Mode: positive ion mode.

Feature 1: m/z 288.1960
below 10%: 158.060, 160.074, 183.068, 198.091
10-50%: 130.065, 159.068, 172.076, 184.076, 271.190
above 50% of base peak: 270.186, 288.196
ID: Composition C18H26NO2+; not identified further. Class: Quinolines and derivatives. Observed at 12.7 min.
Peaks: 288.196 C18H26NO2+ (precursor); 270.186 C18H24NO+ (loss of H2O); 172.076 C11H10NO+; 159.068 C10H9NO+•; 158.060 C10H8NO+; 130.065 C9H8N+

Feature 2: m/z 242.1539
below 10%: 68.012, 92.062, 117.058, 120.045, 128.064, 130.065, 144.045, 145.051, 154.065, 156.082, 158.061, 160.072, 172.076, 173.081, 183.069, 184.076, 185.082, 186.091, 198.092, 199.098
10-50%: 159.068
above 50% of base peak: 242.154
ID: Composition C16H20NO+; not identified further. Class: Quinolines and derivatives. Observed at 12.8 min.
Peaks: 242.154 C16H20NO+ (precursor); 198.092 C13H12NO+ (loss of C3H8); 186.091 C12H12NO+ (loss of C4H8); 184.076 C12H10NO+ (loss of C4H10); 172.076 C11H10NO+ (loss of C5H10); 159.068 C10H9NO+•; 158.061 C10H8NO+ (loss of C6H12); 156.082 C11H10N+ (loss of C5H10O); 154.065 C11H8N+ (loss of C5H12O); 144.045 C9H6NO+ (loss of C7H14); 130.065 C9H8N+; 120.045 C7H6NO+; 68.012 C3H2NO+

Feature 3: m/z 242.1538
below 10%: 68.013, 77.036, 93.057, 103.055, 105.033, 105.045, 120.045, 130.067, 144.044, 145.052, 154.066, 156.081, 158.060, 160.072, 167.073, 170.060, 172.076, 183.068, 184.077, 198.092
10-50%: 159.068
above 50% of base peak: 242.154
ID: Composition C16H20NO+; not identified further. Class: Quinolines and derivatives. Observed at 12.8 min.
Peaks: 242.154 C16H20NO+ (precursor); 198.092 C13H12NO+ (loss of C3H8); 184.077 C12H10NO+ (loss of C4H10); 172.076 C11H10NO+ (loss of C5H10); 170.060 C11H8NO+ (loss of C5H12); 159.068 C10H9NO+•; 158.060 C10H8NO+ (loss of C6H12); 156.081 C11H10N+ (loss of C5H10O); 154.066 C11H8N+ (loss of C5H12O); 144.044 C9H6NO+ (loss of C7H14); 120.045 C7H6NO+; 105.033 C7H5O+; 103.055 C8H7+; 68.013 C3H2NO+

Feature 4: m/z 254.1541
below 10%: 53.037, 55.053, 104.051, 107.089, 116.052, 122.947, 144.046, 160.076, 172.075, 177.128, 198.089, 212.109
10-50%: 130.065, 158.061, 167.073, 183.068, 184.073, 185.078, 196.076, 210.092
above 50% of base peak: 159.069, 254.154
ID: Ion C17H20NO+, likely [M+H]+ of C17H19NO; structure open. Class: Quinolines and derivatives. Observed at 12.8 min.
Peaks: 254.154 C17H20NO+ (precursor); 210.092 C14H12NO+ (loss of C3H8); 196.076 C13H10NO+ (loss of C4H10); 183.068 C12H9NO+•; 177.128 C12H17O+ (loss of C5H3N); 172.075 C11H10NO+ (loss of C6H10); 167.073 C12H9N+•; 160.076 C10H10NO+ (loss of C7H10); 159.069 C10H9NO+•; 158.061 C10H8NO+ (loss of C7H12); 130.065 C9H8N+

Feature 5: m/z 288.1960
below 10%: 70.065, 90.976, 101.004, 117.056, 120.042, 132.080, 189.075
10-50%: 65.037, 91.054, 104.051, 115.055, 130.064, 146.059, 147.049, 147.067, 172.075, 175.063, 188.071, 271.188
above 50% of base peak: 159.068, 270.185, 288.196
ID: Composition C18H26NO2+; not identified further. Observed at 12.9 min.
Peaks: 288.196 C18H26NO2+ (precursor); 270.185 C18H24NO+ (loss of H2O); 188.071 C11H10NO2+; 175.063 C10H9NO2+•; 172.075 C11H10NO+; 159.068 C10H9NO+•; 132.080 C9H10N+; 130.064 C9H8N+; 115.055 C9H7+; 91.054 C7H7+; 70.065 C4H8N+

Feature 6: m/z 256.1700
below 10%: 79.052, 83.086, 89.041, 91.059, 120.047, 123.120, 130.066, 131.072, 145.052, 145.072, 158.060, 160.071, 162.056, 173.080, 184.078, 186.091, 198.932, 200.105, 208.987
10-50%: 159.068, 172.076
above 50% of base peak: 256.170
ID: Composition C17H22NO+; not identified further. Class: Quinolines and derivatives. Observed at 12.9 min.
Peaks: 256.170 C17H22NO+ (precursor); 186.091 C12H12NO+ (loss of C5H10); 172.076 C11H10NO+ (loss of C6H12); 159.068 C10H9NO+•; 158.060 C10H8NO+ (loss of C7H14); 145.052 C9H7NO+•; 130.066 C9H8N+; 83.086 C6H11+

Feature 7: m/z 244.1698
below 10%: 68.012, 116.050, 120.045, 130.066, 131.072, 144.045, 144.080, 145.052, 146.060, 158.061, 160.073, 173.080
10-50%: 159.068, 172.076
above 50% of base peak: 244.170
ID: [M+H]+ of C16H21NO: HHQ, CCCCCCCc1cc(=O)c2ccccc2[nH]1. Class: Quinolines and derivatives. Observed at 12.9 min.
Possible structures for C16H21NO [M+H]+ (probability): HHQ, CCCCCCCc1cc(=O)c2ccccc2[nH]1 (0.95); other (0.05)
Peaks: 244.170 C16H22NO+ (precursor); 172.076 C11H10NO+ (*CCc1cc(=O)c2ccccc2[nH]1); 159.068 C10H9NO+•; 158.061 C10H8NO+ (*Cc1cc(=O)c2ccccc2[nH]1); 146.060 C9H8NO+ (*c1cc(=O)c2ccccc2[nH]1); 145.052 C9H7NO+•; 144.080 C10H10N+; 144.045 C9H6NO+ (*c1cc(=O)c2ccccc2[nH]1); 130.066 C9H8N+; 120.045 C7H6NO+; 116.050 C8H6N+; 68.012 C3H2NO+

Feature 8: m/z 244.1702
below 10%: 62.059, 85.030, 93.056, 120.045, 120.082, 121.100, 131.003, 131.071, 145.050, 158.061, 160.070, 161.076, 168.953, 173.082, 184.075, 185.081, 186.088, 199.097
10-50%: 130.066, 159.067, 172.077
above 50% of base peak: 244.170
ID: Composition C16H22NO+; not identified further. Class: Quinolines and derivatives. Observed at 13.0 min.
Peaks: 244.170 C16H22NO+ (precursor); 172.077 C11H10NO+ (loss of C5H12); 159.067 C10H9NO+•; 158.061 C10H8NO+ (loss of C6H14); 130.066 C9H8N+; 120.045 C7H6NO+

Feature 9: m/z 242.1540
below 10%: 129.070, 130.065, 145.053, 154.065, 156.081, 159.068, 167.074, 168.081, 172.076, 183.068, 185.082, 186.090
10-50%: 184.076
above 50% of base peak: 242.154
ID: The ion is best explained as C16H20NO+. Observed at 13.0 min.
Peaks: 242.154 C16H20NO+ (precursor); 184.076 C12H10NO+ (loss of C4H10); 172.076 C11H10NO+ (loss of C5H10); 168.081 C12H10N+ (loss of C4H10O); 167.074 C12H9N+•; 159.068 C10H9NO+•; 156.081 C11H10N+ (loss of C5H10O); 154.065 C11H8N+ (loss of C5H12O); 130.065 C9H8N+; 129.070 C10H9+

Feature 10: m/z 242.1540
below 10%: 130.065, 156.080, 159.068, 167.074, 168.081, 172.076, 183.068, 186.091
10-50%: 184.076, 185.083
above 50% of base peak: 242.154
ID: Formula only (level 4): ion C16H20NO+; adduct uncertain. Observed at 13.0 min.
Peaks: 242.154 C16H20NO+ (precursor); 186.091 C12H12NO+ (loss of C4H8); 185.083 C12H11NO+•; 184.076 C12H10NO+ (loss of C4H10); 172.076 C11H10NO+ (loss of C5H10); 168.081 C12H10N+ (loss of C4H10O); 159.068 C10H9NO+•; 156.080 C11H10N+ (loss of C5H10O); 130.065 C9H8N+

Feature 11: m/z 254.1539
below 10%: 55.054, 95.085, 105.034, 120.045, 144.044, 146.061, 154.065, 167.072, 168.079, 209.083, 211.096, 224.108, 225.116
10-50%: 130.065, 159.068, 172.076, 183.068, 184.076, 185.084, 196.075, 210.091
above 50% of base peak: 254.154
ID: The ion is best explained as C17H20NO+. Observed at 13.1 min.
Peaks: 254.154 C17H20NO+ (precursor); 225.116 C15H15NO+•; 224.108 C15H14NO+ (loss of C2H6); 210.091 C14H12NO+ (loss of C3H8); 196.075 C13H10NO+ (loss of C4H10); 185.084 C12H11NO+•; 184.076 C12H10NO+ (loss of C5H10); 183.068 C12H9NO+•; 172.076 C11H10NO+ (loss of C6H10); 167.072 C12H9N+•; 159.068 C10H9NO+•; 154.065 C11H8N+; 146.061 C9H8NO+; 144.044 C9H6NO+; 130.065 C9H8N+; 120.045 C7H6NO+; 105.034 C7H5O+; 95.085 C7H11+; 55.054 C4H7+

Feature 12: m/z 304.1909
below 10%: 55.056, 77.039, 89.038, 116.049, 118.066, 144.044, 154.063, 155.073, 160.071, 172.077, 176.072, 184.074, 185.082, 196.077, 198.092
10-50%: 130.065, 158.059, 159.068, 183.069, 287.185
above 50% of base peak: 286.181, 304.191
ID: Composition C18H26NO3+; not identified further. Class: Quinolines and derivatives. Observed at 13.1 min.
Peaks: 304.191 C18H26NO3+ (precursor); 286.181 C18H24NO2+ (loss of H2O); 176.072 C10H10NO2+; 159.068 C10H9NO+•; 144.044 C9H6NO+; 130.065 C9H8N+; 118.066 C8H8N+; 116.049 C8H6N+; 89.038 C7H5+; 77.039 C6H5+

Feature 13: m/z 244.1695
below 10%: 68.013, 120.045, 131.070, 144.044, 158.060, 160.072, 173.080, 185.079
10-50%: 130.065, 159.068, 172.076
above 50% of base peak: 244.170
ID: [M+H]+ of C16H21NO: HHQ, CCCCCCCc1cc(=O)c2ccccc2[nH]1. Class: Quinolines and derivatives. Observed at 13.1 min.
Possible structures for C16H21NO [M+H]+ (probability): HHQ, CCCCCCCc1cc(=O)c2ccccc2[nH]1 (0.96); other (0.04)
Peaks: 244.170 C16H22NO+ (precursor); 172.076 C11H10NO+ (*CCc1cc(=O)c2ccccc2[nH]1); 159.068 C10H9NO+•; 158.060 C10H8NO+ (*Cc1cc(=O)c2ccccc2[nH]1); 144.044 C9H6NO+ (*c1cc(=O)c2ccccc2[nH]1); 130.065 C9H8N+; 120.045 C7H6NO+; 68.013 C3H2NO+

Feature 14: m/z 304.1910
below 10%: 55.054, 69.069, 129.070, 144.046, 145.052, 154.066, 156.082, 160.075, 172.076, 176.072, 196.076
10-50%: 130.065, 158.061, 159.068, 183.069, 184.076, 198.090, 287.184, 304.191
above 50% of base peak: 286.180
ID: Composition C18H26NO3+; not identified further. Class: Quinolines and derivatives. Observed at 13.1 min.
Peaks: 304.191 C18H26NO3+ (precursor); 286.180 C18H24NO2+ (loss of H2O); 176.072 C10H10NO2+; 172.076 C11H10NO+; 159.068 C10H9NO+•; 158.061 C10H8NO+; 156.082 C11H10N+; 154.066 C11H8N+; 144.046 C9H6NO+; 130.065 C9H8N+; 129.070 C10H9+; 69.069 C5H9+; 55.054 C4H7+

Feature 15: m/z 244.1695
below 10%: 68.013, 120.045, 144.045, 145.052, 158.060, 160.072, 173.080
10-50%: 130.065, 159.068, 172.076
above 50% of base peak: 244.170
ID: HHQ, C16H21NO, [M+H]+, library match (level 2). SMILES CCCCCCCc1cc(=O)c2ccccc2[nH]1. Compound class: Quinolines and derivatives. Observed at 13.1 min.
Peaks: 244.170 C16H22NO+ (precursor); 172.076 C11H10NO+ (*CCc1cc(=O)c2ccccc2[nH]1); 159.068 C10H9NO+•; 158.060 C10H8NO+ (*Cc1cc(=O)c2ccccc2[nH]1); 144.045 C9H6NO+ (*c1cc(=O)c2ccccc2[nH]1); 130.065 C9H8N+; 120.045 C7H6NO+; 68.013 C3H2NO+

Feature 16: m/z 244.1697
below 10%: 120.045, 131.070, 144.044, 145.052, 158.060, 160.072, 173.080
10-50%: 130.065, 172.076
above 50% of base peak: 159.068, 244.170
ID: Composition C16H22NO+; not identified further. Class: Quinolines and derivatives. Possibly formed in the source. Observed at 13.1 min.
Peaks: 244.170 C16H22NO+ (precursor); 172.076 C11H10NO+ (loss of C5H12); 159.068 C10H9NO+•; 158.060 C10H8NO+ (loss of C6H14); 144.044 C9H6NO+; 130.065 C9H8N+; 120.045 C7H6NO+

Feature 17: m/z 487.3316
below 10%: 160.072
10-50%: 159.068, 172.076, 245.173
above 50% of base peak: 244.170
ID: Composition C32H43N2O2+; not identified further. Class: Quinolines and derivatives. Observed at 13.1 min.
Peaks: 244.170 C16H22NO+; 172.076 C11H10NO+; 159.068 C10H9NO+•

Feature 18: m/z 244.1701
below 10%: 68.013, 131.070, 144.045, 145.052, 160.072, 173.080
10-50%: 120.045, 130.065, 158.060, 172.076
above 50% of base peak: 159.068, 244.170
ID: Putatively HHQ (C16H21NO, [M+H]+): CCCCCCCc1cc(=O)c2ccccc2[nH]1. (Organoheterocyclic compounds / Quinolines and derivatives). Observed at 13.1 min.
Peaks: 244.170 C16H22NO+ (precursor); 172.076 C11H10NO+ (*CCc1cc(=O)c2ccccc2[nH]1); 159.068 C10H9NO+•; 158.060 C10H8NO+ (*Cc1cc(=O)c2ccccc2[nH]1); 144.045 C9H6NO+ (*c1cc(=O)c2ccccc2[nH]1); 130.065 C9H8N+; 120.045 C7H6NO+; 68.013 C3H2NO+

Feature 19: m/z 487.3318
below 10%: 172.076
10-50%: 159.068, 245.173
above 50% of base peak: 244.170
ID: Composition C32H43N2O2+; not identified further. Class: Quinolines and derivatives. Observed at 13.1 min.
Peaks: 244.170 C16H22NO+; 172.076 C11H10NO+; 159.068 C10H9NO+•

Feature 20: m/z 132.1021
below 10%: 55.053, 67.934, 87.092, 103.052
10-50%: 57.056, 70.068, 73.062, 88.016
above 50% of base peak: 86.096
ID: Ion C6H14NO2+, likely [M+H]+ of C6H13NO2; structure open. Class: Carboxylic acids and derivatives. Observed at 13.1 min.
Possible structures for C6H13NO2 [M+H]+ (probability): Leucine, CC(C)CC(N)C(=O)O (0.34); N-Methylvaline, CNC(C(=O)O)C(C)C (0.06); Isoleucine, CCC(C)C(N)C(=O)O (0.05); other (0.55)
Peaks: 86.096 C5H12N+ (loss of CH2O2)

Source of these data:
Sample origin: Pseudomonas aeruginosa
Acquired on: timsTOF Pro
Time: grown to OD600 about 2
Extract: methanol
Strain: isolate MHH17704
Medium: LB medium
Material: bacterial cell pellet
Method: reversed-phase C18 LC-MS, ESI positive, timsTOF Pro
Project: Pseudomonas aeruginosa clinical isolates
Keywords: Pseudomonas aeruginosa
